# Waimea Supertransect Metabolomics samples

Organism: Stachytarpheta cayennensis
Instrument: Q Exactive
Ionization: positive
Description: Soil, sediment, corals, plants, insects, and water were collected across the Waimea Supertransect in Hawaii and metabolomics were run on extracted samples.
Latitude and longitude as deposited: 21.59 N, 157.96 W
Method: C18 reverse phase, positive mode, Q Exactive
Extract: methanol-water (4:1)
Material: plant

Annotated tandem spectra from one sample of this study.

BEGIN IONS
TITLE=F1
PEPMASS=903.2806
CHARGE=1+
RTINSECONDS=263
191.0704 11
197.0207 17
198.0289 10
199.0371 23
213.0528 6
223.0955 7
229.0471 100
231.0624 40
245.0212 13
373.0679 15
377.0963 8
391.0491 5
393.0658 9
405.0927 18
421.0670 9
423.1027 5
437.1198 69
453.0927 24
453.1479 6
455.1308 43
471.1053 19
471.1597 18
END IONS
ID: No confident match or formula.

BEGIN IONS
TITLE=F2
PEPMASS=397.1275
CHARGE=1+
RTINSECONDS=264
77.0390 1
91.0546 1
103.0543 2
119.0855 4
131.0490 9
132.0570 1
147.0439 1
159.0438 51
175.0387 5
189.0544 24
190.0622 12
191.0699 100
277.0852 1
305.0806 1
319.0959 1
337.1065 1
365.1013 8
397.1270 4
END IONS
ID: The ion is C22H21O7+. Confidence 0.99.
Annotated peaks: m/z 131.0490 C9H7O+; m/z 159.0438 C10H7O2+; m/z 175.0387 C10H7O3+; m/z 189.0544 C11H9O3+; m/z 190.0622 C11H10O3+•; m/z 191.0699 C11H11O3+; m/z 365.1013 C21H17O6+ loss of CH4O; m/z 397.1270 precursor

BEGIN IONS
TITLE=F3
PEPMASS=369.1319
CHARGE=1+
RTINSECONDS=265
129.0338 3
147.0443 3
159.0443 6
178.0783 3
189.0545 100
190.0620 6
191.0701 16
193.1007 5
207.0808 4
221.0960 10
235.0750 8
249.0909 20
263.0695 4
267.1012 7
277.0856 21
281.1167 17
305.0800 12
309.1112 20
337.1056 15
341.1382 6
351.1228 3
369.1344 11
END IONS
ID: The ion is C21H21O6+. Confidence 0.99.
Annotated peaks: m/z 159.0443 C10H7O2+; m/z 189.0545 C11H9O3+; m/z 191.0701 C11H11O3+; m/z 193.1007 C15H13+; m/z 207.0808 C15H11O+; m/z 221.0960 C16H13O+; m/z 235.0750 C16H11O2+; m/z 249.0909 C17H13O2+; m/z 267.1012 C17H15O3+; m/z 277.0856 C18H13O3+ loss of C3H8O3; m/z 281.1167 C18H17O3+ loss of C3H4O3; m/z 341.1382 C20H21O5+ loss of CO; m/z 369.1344 precursor

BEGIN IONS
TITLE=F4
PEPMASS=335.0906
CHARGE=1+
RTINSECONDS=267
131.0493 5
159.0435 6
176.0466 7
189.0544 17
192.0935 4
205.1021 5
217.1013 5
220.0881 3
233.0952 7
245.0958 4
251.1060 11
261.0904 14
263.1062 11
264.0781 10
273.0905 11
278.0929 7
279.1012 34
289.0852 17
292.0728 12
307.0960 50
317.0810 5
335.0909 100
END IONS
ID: C20H15O5+; most likely C20H14O5 as [M+H]+. No structure assigned. Confidence 0.94.
Annotated peaks: m/z 131.0493 C9H7O+; m/z 159.0435 C10H7O2+; m/z 176.0466 C10H8O3+•; m/z 189.0544 C11H9O3+; m/z 205.1021 C16H13+; m/z 217.1013 C17H13+; m/z 245.0958 C18H13O+ loss of C2H2O4; m/z 251.1060 C17H15O2+ loss of C3O3; m/z 261.0904 C18H13O2+ loss of C2H2O3; m/z 263.1062 C18H15O2+ loss of C2O3; m/z 264.0781 C17H12O3+•; m/z 273.0905 C19H13O2+ loss of CH2O3; m/z 279.1012 C18H15O3+ loss of C2O2; m/z 289.0852 C19H13O3+ loss of CH2O2; m/z 292.0728 C18H12O4+•; m/z 307.0960 C19H15O4+ loss of CO; m/z 317.0810 C20H13O4+ loss of H2O; m/z 335.0909 precursor

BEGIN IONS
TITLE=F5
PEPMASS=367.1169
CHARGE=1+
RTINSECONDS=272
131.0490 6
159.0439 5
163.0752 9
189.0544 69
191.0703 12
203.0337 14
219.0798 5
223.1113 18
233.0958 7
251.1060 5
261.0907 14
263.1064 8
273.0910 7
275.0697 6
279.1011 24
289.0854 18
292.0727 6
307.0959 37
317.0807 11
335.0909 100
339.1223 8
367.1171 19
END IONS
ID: The ion is C21H19O6+. Confidence 0.99.
Annotated peaks: m/z 131.0490 C9H7O+; m/z 159.0439 C10H7O2+; m/z 163.0752 C10H11O2+; m/z 189.0544 C11H9O3+; m/z 191.0703 C11H11O3+; m/z 203.0337 C11H7O4+; m/z 219.0798 C16H11O+; m/z 223.1113 C16H15O+; m/z 233.0958 C17H13O+; m/z 251.1060 C17H15O2+; m/z 261.0907 C18H13O2+; m/z 263.1064 C18H15O2+; m/z 273.0910 C19H13O2+ loss of C2H6O4; m/z 275.0697 C18H11O3+ loss of C3H8O3; m/z 279.1011 C18H15O3+ loss of C3H4O3; m/z 289.0854 C19H13O3+ loss of C2H6O3; m/z 307.0959 C19H15O4+ loss of C2H4O2; m/z 317.0807 C20H13O4+ loss of CH6O2; m/z 335.0909 C20H15O5+ loss of CH4O; m/z 339.1223 C20H19O5+ loss of CO; m/z 367.1171 precursor

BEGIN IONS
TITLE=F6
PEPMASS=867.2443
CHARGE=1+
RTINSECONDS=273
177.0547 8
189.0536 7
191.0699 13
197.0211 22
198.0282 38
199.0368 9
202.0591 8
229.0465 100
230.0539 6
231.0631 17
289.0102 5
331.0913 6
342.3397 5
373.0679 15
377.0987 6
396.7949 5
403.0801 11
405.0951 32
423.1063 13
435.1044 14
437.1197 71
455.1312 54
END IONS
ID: Unknown.

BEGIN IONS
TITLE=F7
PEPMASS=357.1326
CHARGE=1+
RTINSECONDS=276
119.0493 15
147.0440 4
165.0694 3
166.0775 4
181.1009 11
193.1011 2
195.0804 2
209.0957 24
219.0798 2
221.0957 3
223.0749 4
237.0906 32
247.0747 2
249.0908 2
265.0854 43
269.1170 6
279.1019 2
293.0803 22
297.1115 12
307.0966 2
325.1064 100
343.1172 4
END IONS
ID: C20H21O6+; most likely C20H20O6 as [M+H]+. No structure assigned. Confidence 0.86.
Annotated peaks: m/z 119.0493 C8H7O+; m/z 147.0440 C9H7O2+; m/z 181.1009 C14H13+; m/z 209.0957 C15H13O+; m/z 237.0906 C16H13O2+; m/z 265.0854 C17H13O3+ loss of C3H8O3; m/z 269.1170 C17H17O3+ loss of C3H4O3; m/z 293.0803 C18H13O4+ loss of C2H8O2; m/z 297.1115 C18H17O4+ loss of C2H4O2; m/z 325.1064 C19H17O5+ loss of CH4O; m/z 343.1172 C19H19O6+ loss of CH2

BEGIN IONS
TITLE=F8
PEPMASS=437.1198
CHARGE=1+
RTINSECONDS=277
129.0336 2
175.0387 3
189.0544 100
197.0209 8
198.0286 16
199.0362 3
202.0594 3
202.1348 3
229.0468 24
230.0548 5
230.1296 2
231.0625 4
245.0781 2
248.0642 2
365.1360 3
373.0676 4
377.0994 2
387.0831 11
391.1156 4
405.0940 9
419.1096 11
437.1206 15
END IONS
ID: C22H22NaO8+; most likely C22H22O8 as [M+Na]+. No structure assigned. Confidence 0.93.
Annotated peaks: m/z 189.0544 C11H9O3+; m/z 197.0209 C10H6NaO3+; m/z 198.0286 C10H7NaO3+•; m/z 229.0468 C11H10NaO4+; m/z 231.0625 C11H12NaO4+; m/z 405.0940 C21H18NaO7+ loss of CH4O; m/z 419.1096 C22H20NaO7+ loss of H2O; m/z 437.1206 precursor

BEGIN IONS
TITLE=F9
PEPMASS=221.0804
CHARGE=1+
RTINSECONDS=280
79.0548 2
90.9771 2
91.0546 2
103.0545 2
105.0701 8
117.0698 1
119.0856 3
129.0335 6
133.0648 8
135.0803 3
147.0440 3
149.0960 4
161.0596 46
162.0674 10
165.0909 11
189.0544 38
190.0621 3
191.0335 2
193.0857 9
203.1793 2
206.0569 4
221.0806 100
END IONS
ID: The ion is C12H13O4+. Confidence 1.00.
Annotated peaks: m/z 79.0548 C6H7+; m/z 91.0546 C7H7+; m/z 105.0701 C8H9+; m/z 119.0856 C9H11+; m/z 129.0335 C9H5O+ loss of C3H8O3; m/z 133.0648 C9H9O+ loss of C3H4O3; m/z 135.0803 C9H11O+ loss of C3H2O3; m/z 147.0440 C9H7O2+ loss of C3H6O2; m/z 149.0960 C10H13O+ loss of C2O3; m/z 161.0596 C10H9O2+ loss of C2H4O2; m/z 162.0674 C10H10O2+•; m/z 165.0909 C10H13O2+ loss of C2O2; m/z 189.0544 C11H9O3+ loss of CH4O; m/z 191.0335 C10H7O4+ loss of C2H6; m/z 193.0857 C11H13O3+ loss of CO; m/z 221.0806 precursor

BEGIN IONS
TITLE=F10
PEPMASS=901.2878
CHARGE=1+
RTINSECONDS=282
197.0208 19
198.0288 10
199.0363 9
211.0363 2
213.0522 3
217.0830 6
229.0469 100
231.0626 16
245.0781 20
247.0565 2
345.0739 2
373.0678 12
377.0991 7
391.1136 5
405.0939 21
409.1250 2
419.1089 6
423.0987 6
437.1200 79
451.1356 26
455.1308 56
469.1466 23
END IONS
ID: No confident match or formula.

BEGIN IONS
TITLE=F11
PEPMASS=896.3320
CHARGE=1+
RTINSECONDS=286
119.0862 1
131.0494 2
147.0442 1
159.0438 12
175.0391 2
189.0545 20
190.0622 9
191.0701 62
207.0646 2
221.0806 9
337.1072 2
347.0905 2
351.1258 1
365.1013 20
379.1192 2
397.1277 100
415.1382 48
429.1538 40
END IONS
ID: No annotation.

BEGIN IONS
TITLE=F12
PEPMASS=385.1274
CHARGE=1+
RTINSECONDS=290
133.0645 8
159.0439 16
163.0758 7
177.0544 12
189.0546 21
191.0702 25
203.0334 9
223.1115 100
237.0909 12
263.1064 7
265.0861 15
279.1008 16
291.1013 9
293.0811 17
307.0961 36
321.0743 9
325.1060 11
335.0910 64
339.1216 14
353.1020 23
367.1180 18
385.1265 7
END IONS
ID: Best ion formula, uncertain: C21H21O7+. Confidence 0.84.
Annotated peaks: m/z 133.0645 C9H9O+; m/z 159.0439 C10H7O2+; m/z 163.0758 C10H11O2+; m/z 177.0544 C10H9O3+; m/z 189.0546 C11H9O3+; m/z 191.0702 C11H11O3+; m/z 203.0334 C11H7O4+; m/z 223.1115 C16H15O+; m/z 237.0909 C16H13O2+; m/z 263.1064 C18H15O2+; m/z 265.0861 C17H13O3+; m/z 291.1013 C19H15O3+ loss of C2H6O4; m/z 293.0811 C18H13O4+ loss of C3H8O3; m/z 307.0961 C19H15O4+ loss of C2H6O3; m/z 335.0910 C20H15O5+ loss of CH6O2; m/z 353.1020 C20H17O6+ loss of CH4O; m/z 367.1180 C21H19O6+ loss of H2O; m/z 385.1265 precursor

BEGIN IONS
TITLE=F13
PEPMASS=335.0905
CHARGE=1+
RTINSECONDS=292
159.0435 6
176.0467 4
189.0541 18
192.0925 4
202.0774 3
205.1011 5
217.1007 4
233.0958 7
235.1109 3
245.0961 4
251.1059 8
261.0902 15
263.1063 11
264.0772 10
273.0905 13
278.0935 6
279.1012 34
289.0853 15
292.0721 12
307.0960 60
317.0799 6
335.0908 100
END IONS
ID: C20H15O5+; most likely C20H14O5 as [M+H]+. No structure assigned. Confidence 0.94.
Annotated peaks: m/z 159.0435 C10H7O2+; m/z 189.0541 C11H9O3+; m/z 205.1011 C16H13+; m/z 217.1007 C17H13+; m/z 233.0958 C17H13O+; m/z 245.0961 C18H13O+ loss of C2H2O4; m/z 251.1059 C17H15O2+ loss of C3O3; m/z 263.1063 C18H15O2+ loss of C2O3; m/z 273.0905 C19H13O2+ loss of CH2O3; m/z 278.0935 C18H14O3+•; m/z 279.1012 C18H15O3+ loss of C2O2; m/z 289.0853 C19H13O3+ loss of CH2O2; m/z 307.0960 C19H15O4+ loss of CO; m/z 335.0908 precursor

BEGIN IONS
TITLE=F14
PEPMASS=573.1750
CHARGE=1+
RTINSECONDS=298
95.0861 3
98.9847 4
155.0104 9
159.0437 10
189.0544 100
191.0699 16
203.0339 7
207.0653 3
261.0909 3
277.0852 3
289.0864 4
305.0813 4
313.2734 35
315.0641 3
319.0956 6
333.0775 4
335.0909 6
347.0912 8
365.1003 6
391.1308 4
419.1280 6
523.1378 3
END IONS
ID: No annotation.

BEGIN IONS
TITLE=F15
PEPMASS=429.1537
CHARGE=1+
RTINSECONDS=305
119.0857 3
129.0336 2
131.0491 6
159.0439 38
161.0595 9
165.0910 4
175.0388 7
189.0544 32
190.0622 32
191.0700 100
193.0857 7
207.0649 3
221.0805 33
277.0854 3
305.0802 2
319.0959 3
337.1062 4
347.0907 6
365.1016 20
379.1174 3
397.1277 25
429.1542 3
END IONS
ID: C23H25O8+; most likely C23H24O8 as [M+H]+. No structure assigned. Confidence 0.88.
Chance of each structure for C23H24O8 [M+H]+: COC(=O)C=Cc1ccc(OCOc2ccc(C=CC(=O)OC)cc2OC)c(OC)c1: 0.18; COC(=O)C=Cc1cc(OC)c2c(c1)C(C(=O)OC)C(c1ccc(OC)c(OC)c1)O2: 0.07; none of these: 0.75
Annotated peaks: m/z 131.0491 C9H7O+; m/z 159.0439 C10H7O2+; m/z 161.0595 C10H9O2+; m/z 175.0388 C10H7O3+; m/z 189.0544 C11H9O3+; m/z 190.0622 C11H10O3+•; m/z 191.0700 C11H11O3+; m/z 193.0857 C11H13O3+; m/z 221.0805 C12H13O4+; m/z 365.1016 C21H17O6+ loss of C2H8O2; m/z 397.1277 C22H21O7+ loss of CH4O; m/z 429.1542 precursor

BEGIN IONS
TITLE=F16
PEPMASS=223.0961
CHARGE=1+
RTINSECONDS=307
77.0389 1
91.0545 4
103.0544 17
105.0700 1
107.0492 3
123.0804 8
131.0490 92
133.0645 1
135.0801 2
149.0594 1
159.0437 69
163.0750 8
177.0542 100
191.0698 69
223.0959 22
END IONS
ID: C12H15O4+; most likely C12H14O4 as [M+H]+. No structure assigned. Confidence 0.91.
Chance of each structure for C12H14O4 [M+H]+: dimethyl 2-benzylpropanedioate, COC(=O)C(Cc1ccccc1)C(=O)OC: 0.06; dimethyl 3,3a,6,6a-tetrahydropentalene-1,4-dicarboxylate, COC(=O)C1=CCC2C(C(=O)OC)=CCC12: 0.04; none of these: 0.90
Annotated peaks: m/z 91.0545 C7H7+; m/z 103.0544 C8H7+; m/z 123.0804 C8H11O+; m/z 131.0490 C9H7O+ loss of C3H8O3; m/z 159.0437 C10H7O2+ loss of C2H8O2; m/z 163.0750 C10H11O2+ loss of C2H4O2; m/z 177.0542 C10H9O3+ loss of C2H6O; m/z 191.0698 C11H11O3+ loss of CH4O; m/z 223.0959 precursor

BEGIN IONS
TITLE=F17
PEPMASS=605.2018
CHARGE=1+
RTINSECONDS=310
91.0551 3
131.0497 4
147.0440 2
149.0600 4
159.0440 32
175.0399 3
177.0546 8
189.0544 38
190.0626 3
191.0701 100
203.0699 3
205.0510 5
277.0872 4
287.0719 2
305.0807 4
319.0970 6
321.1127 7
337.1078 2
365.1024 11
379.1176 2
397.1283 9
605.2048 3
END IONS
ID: Not annotated.

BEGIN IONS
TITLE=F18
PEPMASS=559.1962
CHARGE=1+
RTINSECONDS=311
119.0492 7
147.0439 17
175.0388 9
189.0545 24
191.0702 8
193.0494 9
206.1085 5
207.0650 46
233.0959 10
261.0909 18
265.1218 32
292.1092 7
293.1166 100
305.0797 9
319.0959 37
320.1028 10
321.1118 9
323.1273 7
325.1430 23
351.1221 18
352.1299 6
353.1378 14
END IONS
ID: Not annotated.

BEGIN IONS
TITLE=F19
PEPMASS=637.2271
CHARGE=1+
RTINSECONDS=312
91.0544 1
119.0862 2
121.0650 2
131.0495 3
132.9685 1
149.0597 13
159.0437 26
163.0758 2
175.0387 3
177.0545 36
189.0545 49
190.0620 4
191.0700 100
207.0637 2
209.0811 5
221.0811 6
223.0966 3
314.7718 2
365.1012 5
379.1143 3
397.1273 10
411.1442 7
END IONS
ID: Unknown.

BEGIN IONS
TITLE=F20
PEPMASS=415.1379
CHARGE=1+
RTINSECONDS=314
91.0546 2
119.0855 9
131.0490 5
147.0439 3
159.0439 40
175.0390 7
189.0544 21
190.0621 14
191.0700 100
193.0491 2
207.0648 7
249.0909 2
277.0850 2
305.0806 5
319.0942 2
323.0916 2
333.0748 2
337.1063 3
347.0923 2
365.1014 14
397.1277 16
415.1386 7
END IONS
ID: The ion is C22H23O8+. Confidence 1.00.
Annotated peaks: m/z 119.0855 C9H11+; m/z 131.0490 C9H7O+; m/z 159.0439 C10H7O2+; m/z 175.0390 C10H7O3+; m/z 189.0544 C11H9O3+; m/z 190.0621 C11H10O3+•; m/z 191.0700 C11H11O3+; m/z 207.0648 C11H11O4+; m/z 305.0806 C19H13O4+; m/z 365.1014 C21H17O6+ loss of CH6O2; m/z 397.1277 C22H21O7+ loss of H2O; m/z 415.1386 precursor

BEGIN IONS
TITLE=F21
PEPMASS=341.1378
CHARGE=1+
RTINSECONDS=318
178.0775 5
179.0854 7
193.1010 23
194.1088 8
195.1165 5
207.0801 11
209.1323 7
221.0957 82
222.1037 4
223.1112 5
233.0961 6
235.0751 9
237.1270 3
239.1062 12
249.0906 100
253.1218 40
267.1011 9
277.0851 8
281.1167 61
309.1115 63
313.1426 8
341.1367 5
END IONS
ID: The ion is C20H21O5+. Confidence 0.95.
Annotated peaks: m/z 179.0854 C14H11+; m/z 193.1010 C15H13+; m/z 195.1165 C15H15+; m/z 207.0801 C15H11O+; m/z 209.1323 C16H17+; m/z 221.0957 C16H13O+; m/z 223.1112 C16H15O+; m/z 233.0961 C17H13O+; m/z 235.0751 C16H11O2+; m/z 239.1062 C16H15O2+; m/z 249.0906 C17H13O2+ loss of C3H8O3; m/z 253.1218 C17H17O2+ loss of C3H4O3; m/z 267.1011 C17H15O3+ loss of C3H6O2; m/z 281.1167 C18H17O3+ loss of C2H4O2; m/z 309.1115 C19H17O4+ loss of CH4O; m/z 341.1367 precursor

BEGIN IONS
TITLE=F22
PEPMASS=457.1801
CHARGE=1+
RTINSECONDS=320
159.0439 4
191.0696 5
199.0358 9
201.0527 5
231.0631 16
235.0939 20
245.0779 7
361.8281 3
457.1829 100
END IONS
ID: No confident match or formula.

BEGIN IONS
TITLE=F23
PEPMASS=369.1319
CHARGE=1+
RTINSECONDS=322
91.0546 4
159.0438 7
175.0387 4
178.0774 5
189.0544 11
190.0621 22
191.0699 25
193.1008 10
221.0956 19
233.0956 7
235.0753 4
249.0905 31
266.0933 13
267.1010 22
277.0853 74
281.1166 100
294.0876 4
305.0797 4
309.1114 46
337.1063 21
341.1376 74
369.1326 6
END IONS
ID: The ion is C21H21O6+. Confidence 0.99.
Annotated peaks: m/z 91.0546 C7H7+; m/z 159.0438 C10H7O2+; m/z 189.0544 C11H9O3+; m/z 190.0621 C11H10O3+•; m/z 191.0699 C11H11O3+; m/z 193.1008 C15H13+; m/z 221.0956 C16H13O+; m/z 233.0956 C17H13O+; m/z 249.0905 C17H13O2+; m/z 266.0933 C17H14O3+•; m/z 267.1010 C17H15O3+; m/z 277.0853 C18H13O3+ loss of C3H8O3; m/z 281.1166 C18H17O3+ loss of C3H4O3; m/z 369.1326 precursor

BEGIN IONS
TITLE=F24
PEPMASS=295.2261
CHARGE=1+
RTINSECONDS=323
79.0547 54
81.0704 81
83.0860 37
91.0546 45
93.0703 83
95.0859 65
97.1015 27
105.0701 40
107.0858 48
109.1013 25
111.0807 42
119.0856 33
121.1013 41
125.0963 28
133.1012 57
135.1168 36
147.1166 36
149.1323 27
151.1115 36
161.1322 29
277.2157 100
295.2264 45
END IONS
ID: The ion is C18H31O3+. Confidence 1.00.
Annotated peaks: m/z 79.0547 C6H7+; m/z 81.0704 C6H9+; m/z 83.0860 C6H11+; m/z 91.0546 C7H7+; m/z 93.0703 C7H9+; m/z 95.0859 C7H11+; m/z 97.1015 C7H13+; m/z 105.0701 C8H9+; m/z 107.0858 C8H11+; m/z 109.1013 C8H13+; m/z 111.0807 C7H11O+; m/z 119.0856 C9H11+; m/z 121.1013 C9H13+; m/z 125.0963 C8H13O+; m/z 133.1012 C10H13+; m/z 135.1168 C10H15+; m/z 147.1166 C11H15+; m/z 149.1323 C11H17+; m/z 151.1115 C10H15O+; m/z 161.1322 C12H17+; m/z 277.2157 C18H29O2+ loss of H2O; m/z 295.2264 precursor

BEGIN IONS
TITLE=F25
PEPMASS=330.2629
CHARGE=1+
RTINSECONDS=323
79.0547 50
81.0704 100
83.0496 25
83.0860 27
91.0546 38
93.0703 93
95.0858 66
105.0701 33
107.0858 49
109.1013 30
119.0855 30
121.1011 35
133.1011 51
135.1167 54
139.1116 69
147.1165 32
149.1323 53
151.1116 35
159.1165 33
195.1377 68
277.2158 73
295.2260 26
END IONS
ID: C18H36NO4+; most likely C18H32O4 as [M+NH4]+. No structure assigned. Confidence 0.93.
Annotated peaks: m/z 79.0547 C6H7+; m/z 81.0704 C6H9+; m/z 83.0496 C5H7O+; m/z 83.0860 C6H11+; m/z 91.0546 C7H7+; m/z 93.0703 C7H9+; m/z 95.0858 C7H11+; m/z 105.0701 C8H9+; m/z 107.0858 C8H11+; m/z 109.1013 C8H13+; m/z 119.0855 C9H11+; m/z 121.1011 C9H13+; m/z 133.1011 C10H13+; m/z 135.1167 C10H15+; m/z 139.1116 C9H15O+; m/z 147.1165 C11H15+; m/z 149.1323 C11H17+; m/z 151.1116 C10H15O+; m/z 159.1165 C12H15+; m/z 277.2158 C18H29O2+ loss of 2 H2O + NH3
